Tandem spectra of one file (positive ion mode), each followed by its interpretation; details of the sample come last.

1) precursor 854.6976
851.6829 [779] 733.5231 [956] 716.3849 [897] 616.4421 [809]
592.4222 [941] 542.4894 [853] 533.4293 [1059] 366.1401 [897]
351.2170 [1044] 337.1079 [765] 307.3549 [765] 284.0327 [779]
283.0251 [926] 184.0714 [9999] 176.0658 [882] 168.0610 [765]
165.9954 [823] 97.8739 [794] 97.1025 [794] 91.0528 [779]
86.0973 [779](C5H12N+) 73.9582 [868]
ID: [M+H]+ of PC O-42:3, C50H96NO7P (rule-based lipid annotation). Elutes at 1.6 min.

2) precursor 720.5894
665.4676 [1105] 642.3190 [1047] 601.5143 [1047] 593.9181 [1333]
518.4852 [1028] 494.5820 [1086] 475.4728 [1181] 359.2008 [1086]
333.8527 [1105] 328.8014 [1219] 327.9081 [1238] 314.9958 [1428]
304.8924 [1105] 295.0014 [1142] 276.1942 [1200](C17H26NO2+) 234.9947 [1067]
226.9886 [1142] 226.9527 [1961] 190.0190 [1181] 184.0724 [9999](C5H15NO4P+)
157.1198 [1181] 140.9014 [1485]
ID: Lipid: PC O-32:0 (C40H82NO7P, [M+H]+). Elutes at 4.0 min.

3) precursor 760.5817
756.5574 [1186] 681.4662 [1092] 641.5999 [1262](C40H82O3P+) 641.5120 [2071]
615.5945 [1280] 563.5872 [1036] 555.9913 [1055] 528.8351 [1055]
460.2015 [1111] 363.9075 [1036] 360.0309 [1299] 335.1477 [1243]
321.9175 [1149] 308.0564 [1017] 273.1771 [1055] 264.1837 [961]
255.0617 [961](C8H16O7P+) 226.9488 [1224] 218.9333 [942] 185.0827 [1243](C12H11NO+•)
184.0723 [9999](C5H15NO4P+) 112.8458 [1374]
ID: Lipid: PC 34:1 (C42H82NO8P, [M+H]+). Elutes at 3.9 min.

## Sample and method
Acquired on: maXis
Sample metadata: method: C18 reversed-phase, positive ESI, maXis qTOF; run type: blank
Title: Cross Sectional CF Sputum Samples
